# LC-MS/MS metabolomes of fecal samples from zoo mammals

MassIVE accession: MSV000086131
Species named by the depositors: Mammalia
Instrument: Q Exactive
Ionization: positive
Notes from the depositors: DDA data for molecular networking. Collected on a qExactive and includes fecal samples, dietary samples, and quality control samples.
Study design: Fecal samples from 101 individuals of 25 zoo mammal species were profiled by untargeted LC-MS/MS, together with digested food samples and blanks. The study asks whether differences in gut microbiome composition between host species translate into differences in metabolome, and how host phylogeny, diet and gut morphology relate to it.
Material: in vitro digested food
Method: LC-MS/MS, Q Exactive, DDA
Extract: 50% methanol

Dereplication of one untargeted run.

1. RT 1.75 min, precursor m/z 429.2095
70.065 (100)[C4H8N+]  201.087 (67)[C8H13N2O4+]  315.166 (50)[C13H23N4O5+]  101.071 (44)[C4H9N2O+]  195.076 (43)[C9H11N2O3+]  200.103 (43)[C8H14N3O3+]  226.119 (43)[C10H16N3O3+]  306.108 (42)[C14H16N3O5+]  84.081 (40)[C5H10N+]  395.156 (34)  323.134 (28)[C14H19N4O5+]  184.108 (25)[C8H14N3O2+]  84.044 (23)[C4H6NO+]  218.113 (21)[C8H16N3O4+]  264.098 (21)[C12H14N3O4+]  305.124 (19)[C14H17N4O4+]  298.139 (18)[C13H20N3O5+]  129.102 (16)[C6H13N2O+]  353.146 (15)[C15H21N4O6+ (loss of C2H8N2O)]  281.124 (14)[C12H17N4O4+]  212.103 (13)[C9H14N3O3+]  90.055 (12)[C3H8NO2+]
Annotation: C17H29N6O7+; most likely C17H28N6O7 as [M+H]+. No structure assigned. Estimated probability 1.00.
Ranked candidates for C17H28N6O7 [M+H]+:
  CC(NC(=O)C(CCC(N)=O)NC(=O)C1CCCN1C(=O)C(N)CC(N)=O)C(=O)O (in silico) 18%
  none of these 82%

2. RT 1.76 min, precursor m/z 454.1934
136.076 (100)[C8H10NO+]  87.055 (32)[C3H7N2O+]  187.071 (30)[C7H11N2O4+]  204.098 (18)[C7H14N3O4+]  223.108 (17)[C11H15N2O3+]  170.045 (15)[C7H8NO4+]  202.082 (14)[C7H12N3O4+]  348.119 (9)[C16H18N3O6+]  60.045 (8)[C2H6NO+]  274.103 (7)[C10H16N3O6+]  233.092 (7)[C12H13N2O3+]  178.086 (7)[C10H12NO2+]  251.103 (6)[C12H15N2O4+]  186.088 (5)[C7H12N3O3+]  228.097 (4)[C9H14N3O4+]  145.061 (4)  366.128 (4)  169.060 (4)  156.077 (3)  137.079 (3)  205.097 (3)  124.039 (3)
Annotation: C19H28N5O8+; most likely C19H27N5O8 as [M+H]+. No structure assigned. Likely class: Polypeptides. Estimated probability 1.00.
Ranked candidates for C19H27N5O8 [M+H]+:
  CC(NC(=O)C(CC(N)=O)NC(=O)C(CO)NC(=O)C(N)Cc1ccc(O)cc1)C(=O)O (in silico) 22%
  none of these 78%

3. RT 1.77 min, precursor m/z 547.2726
84.081 (100)[C5H10N+]  129.102 (83)[C6H13N2O+]  240.134 (28)[C11H18N3O3+]  101.107 (13)[C5H13N2+]  448.204 (13)[C17H30N5O9+ (loss of C5H9NO)]  547.272 (12)[C22H39N6O10+ precursor]  258.145 (8)[C11H20N3O4+]  72.081 (8)[C4H10N+]  430.194 (7)[C17H28N5O8+]  213.123 (6)[C10H17N2O3+]  118.086 (6)[C5H12NO2+]  284.087 (6)[C11H14N3O6+]  241.117 (5)  222.124 (5)[C11H16N3O2+]  233.113 (5)[C9H17N2O5+]  302.098 (4)[C11H16N3O7+]  413.166 (4)[C17H25N4O8+]  315.166 (4)  200.139 (3)  355.161 (3)  186.087 (3)
Annotation: C22H39N6O10+; most likely C22H38N6O10 as [M+H]+. No structure assigned. Likely class: Carboxylic acids and derivatives. Estimated probability 1.00.
Ranked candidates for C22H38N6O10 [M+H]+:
  CC(C)C(NC(=O)C(CC(=O)O)NC(=O)CNC(=O)C(CCC(=O)O)NC(=O)C(N)CCCCN)C(=O)O (in silico) 15%
  none of these 85%

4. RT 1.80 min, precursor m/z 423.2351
209.103 (100)[C9H13N4O2+]  215.139 (84)[C10H19N2O3+]  192.077 (44)[C9H10N3O2+]  70.065 (37)[C4H8N+]  181.108 (36)[C8H13N4O+]  166.061 (25)[C7H8N3O2+]  110.071 (19)[C5H8N3+]  136.087 (12)[C7H10N3+]  316.177 (6)[C16H22N5O2+]  169.134 (6)[C9H17N2O+]  235.119 (6)[C11H15N4O2+]  164.082 (4)[C8H10N3O+]  210.107 (4)  216.142 (4)  197.128 (4)
Annotation: C19H31N6O5+; most likely C19H30N6O5 as [M+H]+. No structure assigned. Likely class: Polypeptides. Estimated probability 0.99.
Ranked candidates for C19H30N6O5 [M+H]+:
  CC(N)C(=O)NC(Cc1cnc[nH]1)C(=O)N1CCCC1C(=O)NC(C(=O)O)C(C)C (in silico) 22%
  none of these 78%

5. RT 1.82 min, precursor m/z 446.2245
86.096 (100)[C5H12N+]  131.118 (43)[C6H15N2O+]  242.150 (18)[C11H20N3O3+]  225.123 (14)[C11H17N2O3+]  187.071 (12)[C7H11N2O4+]  241.082 (10)[C10H13N2O5+]  346.148 (10)[C13H22N4O7+•]  315.130 (8)[C12H19N4O6+]  129.102 (7)[C6H13N2O+]  208.096 (7)[C11H14NO3+]  72.081 (5)[C4H10N+]  84.081 (4)[C5H10N+]  446.219 (4)[C18H32N5O8+ precursor]  70.065 (4)  84.044 (4)  249.095 (4)  347.151 (4)  231.085 (3)
Annotation: C18H32N5O8+; most likely C18H31N5O8 as [M+H]+. No structure assigned. Estimated probability 0.99.

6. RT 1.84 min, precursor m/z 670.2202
136.076 (100)[C8H10NO+]  279.097 (56)[C13H15N2O5+]  251.102 (44)[C12H15N2O4+]  245.077 (41)[C9H13N2O6+]  148.060 (28)[C5H10NO4+]  233.092 (27)[C12H13N2O3+]  102.055 (26)[C4H8NO2+]  263.087 (24)[C9H15N2O7+]  227.066 (20)[C9H11N2O5+]  217.082 (16)[C8H13N2O5+]  112.051 (11)[C4H6N3O+]  360.103 (10)[C13H18N3O9+]  199.071 (10)[C8H11N2O4+]  130.050 (10)[C5H8NO3+]  207.113 (9)[C11H15N2O2+]  84.044 (9)[C4H6NO+]  181.061 (6)[C8H9N2O3+]  185.056 (6)[C7H9N2O4+]  338.098 (4)[C14H16N3O7+]  342.093 (4)[C13H16N3O8+]  310.103 (4)[C13H16N3O6+]  88.039 (4)[C3H6NO2+]
Annotation: C27H36N5O15+; most likely C27H35N5O15 as [M+H]+. No structure assigned. Likely class: Polypeptides. Estimated probability 1.00.
Ranked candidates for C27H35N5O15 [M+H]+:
  NC(Cc1ccc(O)cc1)C(=O)NC(CC(=O)O)C(=O)NC(CCC(=O)O)C(=O)NC(CC(=O)O)C(=O)NC(CCC(=O)O)C(=O)O (in silico) 18%
  none of these 82%

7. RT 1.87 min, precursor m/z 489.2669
171.149 (100)[C9H19N2O+]  199.144 (76)[C10H19N2O2+]  72.081 (66)[C4H10N+]  186.087 (53)[C7H12N3O3+]  203.066 (33)[C7H11N2O5+]  274.103 (30)[C10H16N3O6+]  273.119 (23)[C10H17N4O5+]  220.093 (21)[C7H14N3O5+]  202.082 (16)[C7H12N3O4+]  169.061 (14)[C7H9N2O3+]  270.181 (12)[C13H24N3O3+]  256.092 (11)[C10H14N3O5+]  87.055 (9)[C3H7N2O+]  141.066 (8)[C6H9N2O2+]  158.092 (7)[C6H12N3O2+]  171.113 (6)[C8H15N2O2+]  291.130 (6)[C10H19N4O6+]  185.056 (5)[C7H9N2O4+]  187.071 (4)[C7H11N2O4+]  186.041 (4)  228.097 (4)  172.153 (4)
Annotation: C20H37N6O8+; most likely C20H36N6O8 as [M+H]+. No structure assigned. Likely class: Carboxylic acids and derivatives. Estimated probability 0.99.
Ranked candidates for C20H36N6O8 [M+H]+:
  CC(NC(=O)C(NC(=O)C(N)C(C)C)C(C)C)C(=O)NC(CC(N)=O)C(=O)NC(CO)C(=O)O (in silico) 17%
  none of these 83%

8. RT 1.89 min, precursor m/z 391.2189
72.081 (100)[C4H10N+]  241.129 (26)[C10H17N4O3+]  276.167 (22)  155.082 (14)[C7H11N2O2+]  258.156 (14)  86.096 (13)[C5H12N+]  219.134 (13)[C9H19N2O4+]  173.092 (11)[C7H13N2O3+]  201.123 (11)[C9H17N2O3+]  145.097 (10)[C6H13N2O2+]  74.060 (10)[C3H8NO+]  273.119 (8)[C10H17N4O5+]  70.065 (7)[C4H8N+]  159.113 (7)[C7H15N2O2+]  254.149 (6)[C12H20N3O3+]  173.128 (6)[C8H17N2O2+]  120.066 (6)[C4H10NO3+]  129.102 (5)[C6H13N2O+]  100.076 (4)[C5H10NO+]  232.140 (4)  223.119 (4)  197.103 (4)
Annotation: C16H31N4O7+; most likely C16H30N4O7 as [M+H]+. No structure assigned. Estimated probability 0.95.
